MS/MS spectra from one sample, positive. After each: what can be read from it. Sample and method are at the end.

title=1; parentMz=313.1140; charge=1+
(89.0056,8.2) (C3H5OS+)
(97.0648,3.0)
(104.9827,100.0)
(115.0753,8.1) (C6H11O2+ (loss of C6H14O3S2))
(117.0910,17.1) (C6H13O2+ (loss of C6H12O3S2))
(122.9932,4.5) (C3H7OS2+ (loss of C9H18O4))
(135.1015,2.8)
(145.0317,2.6)
(161.0089,5.3) (C6H9OS2+ (loss of C6H16O4))
(179.0195,10.3) (C6H11O2S2+ (loss of C6H14O3))
(237.0613,12.1) (C9H17O3S2+ (loss of C3H8O2))
(295.1032,16.6) (C12H23O4S2+ (loss of H2O))
(313.1137,14.0) (precursor)
END
Likely formula C12H24O5S2 ([M+H]+, ion C12H25O5S2+). Retention 313 s.

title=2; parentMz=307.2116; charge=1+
(75.0443,91.2) (C3H7O2+)
(81.0700,2.8)
(85.0649,4.6) (C5H9O+)
(87.0442,4.8) (C4H7O2+)
(91.0390,6.0) (C3H7O3+)
(97.0648,29.7) (C6H9O+)
(99.0804,18.5) (C6H11O+)
(101.0960,8.4) (C6H13O+)
(113.0596,25.7) (C6H9O2+ (loss of C9H22O4))
(115.0753,100.0) (C6H11O2+ (loss of C9H20O4))
(117.0909,70.7) (C6H13O2+ (loss of C9H18O4))
(131.0698,3.0)
(133.0859,78.8) (C6H13O3+ (loss of C9H18O3))
(134.0967,3.4)
(157.1227,2.5)
(173.1172,20.0) (C9H17O3+ (loss of C6H14O3))
(175.1328,9.2) (C9H19O3+ (loss of C6H12O3))
(177.1021,3.6)
(191.1277,20.8) (C9H19O4+ (loss of C6H12O2))
(249.1697,5.1) (C12H25O5+ (loss of C3H6O))
(289.1441,2.8)
(307.2107,85.1) (precursor)
END
Composition C15H31O6+; not identified further. Retention 349 s.

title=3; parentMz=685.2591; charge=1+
(81.0701,22.9) (C6H9+)
(83.0493,100.0) (C5H7O+)
(85.0649,5.8) (C5H9O+)
(87.0442,15.3) (C4H7O2+)
(99.0441,8.1) (C5H7O2+)
(101.0597,16.0) (C5H9O2+)
(104.9828,51.8)
(109.0649,11.0) (C7H9O+)
(115.0754,5.7) (C6H11O2+)
(120.9953,9.3) (C3H5O3S+)
(125.0597,7.3) (C7H9O2+)
(127.0754,41.7) (C7H11O2+)
(129.0910,12.6) (C7H13O2+)
(139.0059,20.7) (C3H7O4S+)
(141.0910,17.9) (C8H13O2+)
(151.0060,6.1) (C4H7O4S+)
(159.1017,6.2) (C8H15O3+)
(163.0246,5.4)
(179.0196,14.6)
(207.0322,19.7) (C7H11O5S+)
(265.0740,7.1) (C10H17O6S+)
(685.2583,5.6) (precursor)
END
C29H49O14S2+ fits the precursor and fragments; [M+H]+ of C29H48O14S2. Structure not assigned. Retention 331 s.

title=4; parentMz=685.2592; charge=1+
(81.0701,21.4) (C6H9+)
(83.0493,100.0) (C5H7O+)
(87.0441,15.9) (C4H7O2+)
(99.0440,7.4) (C5H7O2+)
(101.0598,16.1) (C5H9O2+)
(104.9827,59.0)
(109.0648,14.4) (C7H9O+)
(115.0754,7.4) (C6H11O2+)
(120.9954,11.2) (C3H5O3S+)
(125.0597,6.4) (C7H9O2+)
(127.0753,50.4) (C7H11O2+)
(129.0910,12.5) (C7H13O2+)
(139.0059,26.2) (C3H7O4S+)
(141.0909,19.3) (C8H13O2+)
(151.0060,6.6) (C4H7O4S+)
(159.1017,7.8) (C8H15O3+)
(163.0246,5.9)
(179.0197,16.5)
(197.0477,6.1) (C6H13O5S+)
(207.0323,17.2) (C7H11O5S+)
(265.0740,8.1) (C10H17O6S+)
(685.2574,7.8) (precursor)
END
Best formula C29H48O14S2 as [M+H]+; not identified further. Retention 338 s.

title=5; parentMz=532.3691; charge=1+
(75.0443,30.4) (C3H7O2+)
(83.0492,7.6) (C5H7O+)
(89.0597,13.3) (C4H9O2+)
(97.0648,12.6) (C6H9O+)
(99.0804,7.7) (C6H11O+)
(113.0596,14.2) (C6H9O2+)
(115.0753,45.4) (C6H11O2+)
(117.0909,100.0) (C6H13O2+)
(127.0752,6.3) (C7H11O2+)
(129.0545,10.1) (C6H9O3+)
(131.0702,12.5) (C6H11O3+)
(133.0858,41.6) (C6H13O3+)
(149.0808,10.4) (C6H13O4+)
(173.1172,14.9) (C9H17O3+)
(175.1328,31.8) (C9H19O3+)
(189.1120,7.0) (C9H17O4+)
(191.1276,13.2) (C9H19O4+)
(207.1225,10.6) (C9H19O5+)
(249.1696,6.8) (C12H25O5+)
(265.1645,7.9) (C12H25O6+)
(323.2062,7.2)
(515.3422,35.4) (C24H51O11+ (loss of NH3))
END
Likely formula C24H50O11 ([M+NH4]+, ion C24H54NO11+). Retention 346 s.

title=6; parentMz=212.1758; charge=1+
(152.1433,43.4) (C10H18N+ (loss of CH4N2O))
(170.1538,100.0) (C10H20NO+ (loss of CH2N2))
(212.1756,79.3) (precursor)
END
Likely formula C11H21N3O ([M+H]+, ion C11H22N3O+). Retention 335 s.

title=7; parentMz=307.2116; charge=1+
(75.0443,64.5) (C3H7O2+)
(79.0543,2.3)
(81.0701,3.2)
(85.0648,2.2)
(87.0441,5.4) (C4H7O2+)
(87.0805,2.5)
(91.0390,5.4) (C3H7O3+)
(97.0648,32.0) (C6H9O+)
(99.0804,12.6) (C6H11O+)
(101.0961,4.8) (C6H13O+)
(113.0597,11.1) (C6H9O2+ (loss of C9H22O4))
(115.0754,100.0) (C6H11O2+ (loss of C9H20O4))
(117.0910,68.0) (C6H13O2+ (loss of C9H18O4))
(131.0704,2.0)
(133.0859,42.3) (C6H13O3+ (loss of C9H18O3))
(157.1223,3.6)
(173.1174,10.6) (C9H17O3+ (loss of C6H14O3))
(175.1328,9.6) (C9H19O3+ (loss of C6H12O3))
(191.1276,9.2) (C9H19O4+ (loss of C6H12O2))
(249.1698,2.8)
(271.1515,7.5)
(307.2108,40.2) (precursor)
END
Composition C15H31O6+; not identified further. Retention 330 s.

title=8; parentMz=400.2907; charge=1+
(75.0443,20.6) (C3H7O2+)
(89.0597,4.0)
(97.0648,6.4) (C6H9O+)
(99.0804,9.7) (C6H11O+)
(101.0961,4.9) (C6H13O+)
(113.0596,4.2) (C6H9O2+)
(115.0753,29.8) (C6H11O2+)
(117.0910,100.0) (C6H13O2+)
(133.0858,30.0) (C6H13O3+)
(157.1222,2.8)
(173.1172,9.6) (C9H17O3+)
(175.1328,28.9) (C9H19O3+)
(191.1277,11.9) (C9H19O4+)
(233.1748,9.2)
(249.1696,10.2)
(267.1801,3.2)
(307.2113,4.5) (C15H31O6+ (loss of C3H11NO2))
(383.2638,29.7) (C18H39O8+ (loss of NH3))
END
Likely formula C18H38O8 ([M+NH4]+, ion C18H42NO8+). Retention 321 s.
Candidates for C18H38O8 [M+NH4]+, with the chance of each: CC(CO)OCC(C)OCC(C)OCC(C)OCC(C)OCC(O)CO (in silico), p=7%; CC(O)COC(C)COC(C)COC(C)COC(C)COCC(O)CO (in silico), p=4%; not listed, p=89%

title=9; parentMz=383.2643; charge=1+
(75.0443,82.6) (C3H7O2+)
(81.0700,7.8) (C6H9+)
(83.0493,63.7) (C5H7O+)
(85.0648,12.8) (C5H9O+)
(87.0442,10.6) (C4H7O2+)
(89.0597,9.5) (C4H9O2+)
(91.0389,10.2) (C3H7O3+)
(97.0648,26.5) (C6H9O+)
(99.0804,24.6) (C6H11O+)
(101.0597,8.5) (C5H9O2+)
(103.0753,7.9) (C5H11O2+)
(113.0597,30.4) (C6H9O2+)
(115.0753,68.1) (C6H11O2+)
(117.0910,57.2) (C6H13O2+)
(127.0754,13.9) (C7H11O2+)
(131.0703,15.6) (C6H11O3+)
(133.0859,100.0) (C6H13O3+)
(141.0909,13.4) (C8H13O2+)
(173.1173,38.3) (C9H17O3+)
(191.1276,33.9) (C9H19O4+ (loss of C9H20O4))
(249.1697,14.1) (C12H25O5+ (loss of C6H14O3))
(383.2663,12.6) (precursor)
END
Likely formula C18H38O8 ([M+H]+, ion C18H39O8+). Likely class: Organooxygen compounds. Retention 310 s.

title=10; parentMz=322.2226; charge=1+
(75.0443,20.3) (C3H7O2+)
(83.0493,4.9) (C5H7O+)
(87.0441,13.1) (C4H7O2+)
(87.0805,2.8)
(95.0492,2.3)
(97.0648,25.6) (C6H9O+)
(99.0804,2.5)
(101.0597,5.8) (C5H9O2+)
(101.0961,2.1)
(111.0440,6.2) (C6H7O2+)
(113.0597,16.2) (C6H9O2+)
(115.0754,100.0) (C6H11O2+)
(122.0600,2.3)
(129.0546,93.1) (C6H9O3+ (loss of C9H23NO3))
(131.0702,22.3) (C6H11O3+ (loss of C9H21NO3))
(171.1015,3.2)
(173.1173,2.6)
(187.0965,11.7)
(189.1120,33.0) (C9H17O4+ (loss of C6H15NO2))
(247.1541,17.4) (C12H23O5+ (loss of C3H9NO))
(305.1958,53.6) (C15H29O6+ (loss of NH3))
(322.2225,8.6) (precursor)
END
Likely formula C15H28O6 ([M+NH4]+, ion C15H32NO6+). Retention 336 s.

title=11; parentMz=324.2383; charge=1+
(75.0443,14.6) (C3H7O2+)
(87.0805,2.1)
(97.0648,20.9) (C6H9O+)
(99.0804,3.9)
(113.0597,3.8)
(115.0753,100.0) (C6H11O2+)
(117.0909,25.0) (C6H13O2+)
(133.0858,15.6) (C6H13O3+ (loss of C9H21NO3))
(173.1172,8.0) (C9H17O3+ (loss of C6H17NO3))
(175.1328,5.4) (C9H19O3+ (loss of C6H15NO3))
(191.1276,6.3) (C9H19O4+ (loss of C6H15NO2))
(249.1696,2.2)
(307.2114,56.6) (C15H31O6+ (loss of NH3))
END
Likely formula C15H30O6 ([M+NH4]+, ion C15H34NO6+). Retention 334 s.

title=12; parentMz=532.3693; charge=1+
(75.0443,34.0) (C3H7O2+)
(87.0441,17.5) (C4H7O2+)
(89.0598,100.0) (C4H9O2+)
(97.0648,12.5) (C6H9O+)
(101.0597,13.3) (C5H9O2+)
(103.0753,29.7) (C5H11O2+)
(113.0597,15.9) (C6H9O2+)
(115.0753,42.7) (C6H11O2+)
(117.0910,87.6) (C6H13O2+)
(129.0545,14.0) (C6H9O3+)
(131.0702,16.8) (C6H11O3+)
(133.0858,85.9) (C6H13O3+)
(147.1015,28.5) (C7H15O3+)
(149.0599,10.4) (C9H9O2+)
(149.0806,10.3) (C6H13O4+)
(173.1173,15.0) (C9H17O3+)
(175.1328,28.9) (C9H19O3+)
(189.1119,9.1) (C9H17O4+)
(191.1277,23.9) (C9H19O4+)
(192.1018,27.5) (C11H14NO2+)
(207.1226,13.7) (C9H19O5+)
(515.3422,41.6) (C24H51O11+ (loss of NH3))
END
Composition C24H54NO11+; not identified further. Retention 340 s.

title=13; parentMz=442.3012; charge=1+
(75.0443,6.2) (C3H7O2+)
(81.0700,16.1) (C6H9+)
(83.0493,100.0) (C5H7O+)
(85.0649,8.4) (C5H9O+)
(87.0441,18.8) (C4H7O2+)
(97.0648,3.5)
(99.0440,5.9) (C5H7O2+)
(101.0597,11.1) (C5H9O2+)
(109.0648,6.1) (C7H9O+)
(111.0804,4.2) (C7H11O+)
(113.0597,5.6) (C6H9O2+)
(115.0753,7.7) (C6H11O2+)
(127.0753,47.0) (C7H11O2+)
(129.0909,17.9) (C7H13O2+)
(133.0858,4.8) (C6H13O3+)
(141.0909,35.7) (C8H13O2+)
(159.1016,9.7) (C8H15O3+)
(217.1434,6.9) (C11H21O4+)
(275.1853,5.5)
(349.2220,4.4) (C17H33O7+ (loss of C3H11NO2))
(367.2326,4.2) (C17H35O8+ (loss of C3H9NO))
(425.2743,37.0) (C20H41O9+ (loss of NH3))
END
Likely formula C20H40O9 ([M+NH4]+, ion C20H44NO9+). Retention 319 s.

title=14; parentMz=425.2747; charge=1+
(75.0443,6.2) (C3H7O2+)
(81.0700,15.8) (C6H9+)
(83.0493,100.0) (C5H7O+)
(85.0285,3.5)
(85.0649,7.8) (C5H9O+)
(87.0441,18.4) (C4H7O2+)
(97.0648,7.4) (C6H9O+)
(99.0441,6.7) (C5H7O2+)
(101.0597,12.0) (C5H9O2+)
(109.0648,5.6) (C7H9O+)
(111.0805,3.9)
(113.0597,3.6)
(115.0753,20.6) (C6H11O2+)
(117.0910,4.5) (C6H13O2+)
(127.0753,43.0) (C7H11O2+)
(129.0909,11.1) (C7H13O2+)
(133.0859,3.2)
(141.0909,23.8) (C8H13O2+)
(143.0702,2.9)
(157.0860,4.2) (C8H13O3+)
(159.1016,8.1) (C8H15O3+)
(425.2745,7.7) (precursor)
END
Ion formula probably C20H41O9+. Retention 335 s.

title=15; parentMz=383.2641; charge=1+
(75.0443,33.4) (C3H7O2+)
(89.0598,2.6)
(91.0390,2.8)
(97.0648,10.6) (C6H9O+)
(99.0804,10.9) (C6H11O+)
(101.0962,3.5)
(103.0754,2.2)
(113.0597,9.6) (C6H9O2+)
(115.0754,36.3) (C6H11O2+)
(117.0910,100.0) (C6H13O2+)
(133.0859,39.7) (C6H13O3+)
(151.0966,2.1)
(157.1221,2.0)
(173.1174,13.0) (C9H17O3+)
(175.1329,22.5) (C9H19O3+)
(191.1277,11.8) (C9H19O4+ (loss of C9H20O4))
(209.1383,3.1)
(249.1698,5.4) (C12H25O5+ (loss of C6H14O3))
(267.1808,3.3)
(383.2640,8.9) (precursor)
END
Likely formula C18H38O8 ([M+H]+, ion C18H39O8+). Likely class: Organooxygen compounds. Retention 316 s.

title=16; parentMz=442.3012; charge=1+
(75.0443,5.3) (C3H7O2+)
(79.0545,3.3)
(81.0701,20.9) (C6H9+)
(83.0493,100.0) (C5H7O+)
(85.0285,3.8)
(85.0649,7.6) (C5H9O+)
(87.0442,20.7) (C4H7O2+)
(97.0649,8.3) (C6H9O+)
(99.0441,7.3) (C5H7O2+)
(101.0598,16.5) (C5H9O2+)
(109.0648,8.2) (C7H9O+)
(111.0805,4.3) (C7H11O+)
(113.0597,4.5) (C6H9O2+)
(115.0754,28.8) (C6H11O2+)
(117.0910,3.9)
(127.0754,60.6) (C7H11O2+)
(129.0910,14.6) (C7H13O2+)
(133.0860,4.9) (C6H13O3+)
(141.0910,28.5) (C8H13O2+)
(159.1016,10.0) (C8H15O3+)
(217.1435,5.6) (C11H21O4+)
(425.2744,38.1) (C20H41O9+ (loss of NH3))
END
Likely formula C20H40O9 ([M+NH4]+, ion C20H44NO9+). Retention 326 s.

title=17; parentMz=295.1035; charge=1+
(84.0808,9.4)
(85.0841,3.8)
(89.0056,7.6) (C3H5OS+)
(102.0913,80.0)
(103.0946,32.3)
(104.9826,100.0) (C3H5S2+ (loss of C9H18O4))
(115.0753,6.9) (C6H11O2+ (loss of C6H12O2S2))
(117.0909,16.6) (C6H13O2+ (loss of C6H10O2S2))
(122.9932,3.7)
(135.1014,3.3)
(145.0317,2.5)
(161.0089,7.7) (C6H9OS2+ (loss of C6H14O3))
(173.0959,2.4)
(174.0994,4.4)
(179.0193,6.1) (C6H11O2S2+ (loss of C6H12O2))
(192.1100,2.8)
(197.1365,2.8)
(218.1538,2.1)
(219.1573,9.2)
(232.1415,4.2)
(237.0613,4.5) (C9H17O3S2+ (loss of C3H6O))
(295.1030,20.9) (precursor)
END
Composition C12H23O4S2+; not identified further. This ion alone may not settle the call. Retention 311 s.

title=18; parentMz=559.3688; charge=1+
(75.0443,5.2) (C3H7O2+)
(79.0545,3.1)
(81.0700,20.2) (C6H9+)
(83.0493,100.0) (C5H7O+)
(85.0649,8.6) (C5H9O+)
(87.0441,18.5) (C4H7O2+)
(97.0648,3.7)
(99.0440,6.3) (C5H7O2+)
(101.0597,10.5) (C5H9O2+)
(109.0648,6.8) (C7H9O+)
(111.0804,3.6)
(113.0596,4.3) (C6H9O2+)
(115.0753,7.4) (C6H11O2+)
(117.0910,12.0) (C6H13O2+)
(127.0753,50.2) (C7H11O2+)
(129.0909,13.5) (C7H13O2+)
(133.0858,4.4) (C6H13O3+)
(141.0909,28.0) (C8H13O2+)
(157.0860,4.0) (C8H13O3+)
(159.1015,8.3) (C8H15O3+)
(215.1280,3.1)
(217.1434,4.6) (C11H21O4+)
END
Composition C26H55O12+; not identified further. This ion alone may not settle the call. Retention 348 s.

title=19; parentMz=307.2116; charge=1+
(75.0443,100.0) (C3H7O2+)
(81.0701,3.1)
(85.0648,3.5)
(87.0441,5.4) (C4H7O2+)
(91.0390,5.6) (C3H7O3+)
(97.0648,26.8) (C6H9O+)
(99.0804,18.1) (C6H11O+)
(101.0961,4.9) (C6H13O+)
(103.0753,2.6)
(113.0597,15.1) (C6H9O2+ (loss of C9H22O4))
(115.0753,80.5) (C6H11O2+ (loss of C9H20O4))
(117.0910,80.2) (C6H13O2+ (loss of C9H18O4))
(131.0704,2.1)
(133.0859,65.4) (C6H13O3+ (loss of C9H18O3))
(157.1222,4.0)
(173.1172,14.1) (C9H17O3+ (loss of C6H14O3))
(175.1328,12.9) (C9H19O3+ (loss of C6H12O3))
(191.1277,12.4) (C9H19O4+ (loss of C6H12O2))
(249.1692,3.3)
(307.2115,59.4) (precursor)
END
Composition C15H31O6+; not identified further. Retention 336 s.

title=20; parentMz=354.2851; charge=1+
(99.0804,5.6) (C6H11O+)
(101.0960,3.3)
(115.0754,11.2) (C6H11O2+)
(117.0910,100.0) (C6H13O2+)
(175.1328,37.4) (C9H19O3+ (loss of C8H21NO3))
(193.1432,4.0) (C9H21O4+ (loss of C8H19NO2))
(233.1747,9.8)
(309.2271,51.9) (C15H33O6+ (loss of C2H7N))
END
Likely formula C17H36O6 ([M+NH4]+, ion C17H40NO6+). Likely class: Organooxygen compounds. Retention 331 s.
Candidates for C17H36O6 [M+NH4]+, with the chance of each: CCOCC(C)OCC(C)OCC(C)OCC(C)OCC(C)O, p=43%; CCOC(C)COC(C)COC(C)COC(C)COC(C)CO, p=11%; CCOCCCOCCCOCCCOCCCOCCCO (in silico), p=3%; not listed, p=43%

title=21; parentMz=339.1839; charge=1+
(75.0265,13.6) (C3H7S+)
(87.0263,4.8) (C4H7S+)
(89.0419,3.8)
(91.0212,13.0) (C3H7OS+)
(97.0648,5.3) (C6H9O+)
(101.0419,5.8) (C5H9S+)
(103.0212,6.1) (C4H7OS+)
(113.0419,17.8) (C6H9S+)
(115.0753,14.6) (C6H11O2+)
(117.0910,35.5) (C6H13O2+)
(129.0368,9.4) (C6H9OS+)
(131.0525,9.6) (C6H11OS+)
(145.0318,9.5) (C6H9O2S+ (loss of C9H22O4))
(147.0474,100.0) (C6H11O2S+ (loss of C9H20O4))
(175.1329,8.7) (C9H19O3+ (loss of C6H12O3S))
(187.0785,10.6)
(205.0892,38.1) (C9H17O3S+ (loss of C6H14O3))
(263.1310,6.4) (C12H23O4S+ (loss of C3H8O2))
(265.1467,3.6)
(275.1277,3.4)
(321.1722,19.7) (C15H29O5S+ (loss of H2O))
(339.1834,3.6) (precursor)
END
Ion formula probably C15H31O6S+. This ion alone may not settle the call. Retention 314 s.

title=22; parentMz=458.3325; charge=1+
(75.0443,62.1) (C3H7O2+)
(83.0493,7.7) (C5H7O+)
(87.0441,8.3) (C4H7O2+)
(89.0596,8.9) (C4H9O2+)
(91.0390,6.4) (C3H7O3+)
(97.0648,20.9) (C6H9O+)
(99.0804,27.5) (C6H11O+)
(101.0597,5.1) (C5H9O2+)
(113.0596,35.1) (C6H9O2+)
(115.0753,73.9) (C6H11O2+)
(117.0909,49.9) (C6H13O2+)
(131.0701,6.3) (C6H11O3+)
(133.0858,100.0) (C6H13O3+)
(173.1172,56.7) (C9H17O3+)
(175.1325,9.9) (C9H19O3+)
(178.1224,15.1) (C11H16NO+)
(191.1275,50.2) (C9H19O4+)
(194.1174,9.6) (C11H16NO2+)
(231.1587,5.2) (C12H23O4+)
(249.1696,24.5) (C12H25O5+)
(307.2111,11.9)
(441.3055,34.9) (C21H45O9+ (loss of NH3))
END
Likely formula C21H44O9 ([M+NH4]+, ion C21H48NO9+). Likely class: Organooxygen compounds. Retention 346 s.

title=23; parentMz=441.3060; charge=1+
(75.0443,41.4) (C3H7O2+)
(83.0493,13.8) (C5H7O+)
(87.0442,4.7) (C4H7O2+)
(91.0389,4.0) (C3H7O3+)
(97.0648,17.0) (C6H9O+)
(99.0804,16.0) (C6H11O+)
(101.0962,5.5) (C6H13O+)
(113.0597,22.9) (C6H9O2+)
(115.0754,61.0) (C6H11O2+)
(117.0910,100.0) (C6H13O2+)
(127.0753,5.2) (C7H11O2+)
(133.0859,56.3) (C6H13O3+)
(141.0910,4.0)
(173.1173,29.4) (C9H17O3+)
(175.1329,21.2) (C9H19O3+)
(191.1276,21.8) (C9H19O4+)
(249.1697,9.1) (C12H25O5+ (loss of C9H20O4))
(267.1800,4.0) (C12H27O6+ (loss of C9H18O3))
(307.2118,7.2) (C15H31O6+ (loss of C6H14O3))
(325.2213,3.9)
(383.2652,4.8) (C18H39O8+ (loss of C3H6O))
(441.3047,9.0) (precursor)
END
Likely formula C21H44O9 ([M+H]+, ion C21H45O9+). Likely class: Organooxygen compounds. Retention 354 s.

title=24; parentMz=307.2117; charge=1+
(75.0443,99.1) (C3H7O2+)
(81.0700,3.3)
(85.0648,3.5)
(87.0441,6.7) (C4H7O2+)
(91.0390,6.6) (C3H7O3+)
(97.0648,26.0) (C6H9O+)
(99.0804,20.3) (C6H11O+)
(101.0961,7.3) (C6H13O+)
(103.0752,2.9)
(113.0597,15.5) (C6H9O2+ (loss of C9H22O4))
(115.0753,91.5) (C6H11O2+ (loss of C9H20O4))
(117.0910,100.0) (C6H13O2+ (loss of C9H18O4))
(131.0702,2.6)
(133.0858,73.9) (C6H13O3+ (loss of C9H18O3))
(135.1016,2.1)
(157.1222,6.6) (C9H17O2+ (loss of C6H14O4))
(173.1172,17.2) (C9H17O3+ (loss of C6H14O3))
(175.1329,17.2) (C9H19O3+ (loss of C6H12O3))
(191.1276,17.7) (C9H19O4+ (loss of C6H12O2))
(233.1754,2.4)
(249.1698,4.7) (C12H25O5+ (loss of C3H6O))
(307.2114,84.0) (precursor)
END
Composition C15H31O6+; not identified further. Retention 342 s.

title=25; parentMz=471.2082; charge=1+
(81.0700,22.6) (C6H9+)
(83.0492,100.0) (C5H7O+)
(85.0285,3.9)
(85.0648,7.7) (C5H9O+)
(87.0441,22.3) (C4H7O2+)
(89.0056,6.6)
(99.0440,8.9) (C5H7O2+)
(101.0597,14.6) (C5H9O2+)
(104.9827,84.0) (C2HO5+)
(109.0648,7.4) (C7H9O+)
(115.0753,5.0) (C6H11O2+)
(127.0752,49.1) (C7H11O2+)
(129.0908,14.3) (C7H13O2+)
(141.0909,22.0) (C8H13O2+)
(159.1015,12.7) (C8H15O3+)
(161.0088,3.8)
(163.0245,5.3) (C5H7O6+)
(179.0193,4.6) (C5H7O7+)
(217.1432,4.3) (C11H21O4+)
(235.1539,7.2) (C11H23O5+)
(311.2063,5.2) (C14H31O7+ (loss of C5H4O6))
(471.2077,8.7) (precursor)
END
The ion is best explained as C19H35O13+. Retention 346 s.

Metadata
Source given for the study: environmental samples
Instrument: Q Exactive
Study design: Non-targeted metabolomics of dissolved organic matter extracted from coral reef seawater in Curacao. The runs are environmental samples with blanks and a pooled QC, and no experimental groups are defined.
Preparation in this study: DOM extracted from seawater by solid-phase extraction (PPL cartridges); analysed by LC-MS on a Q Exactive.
Setting: coral reef
Method: Q Exactive LC-MS
Extract: solid-phase extraction (PPL)
Material: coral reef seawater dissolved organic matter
Study: DOM - Curacao Coral Reef
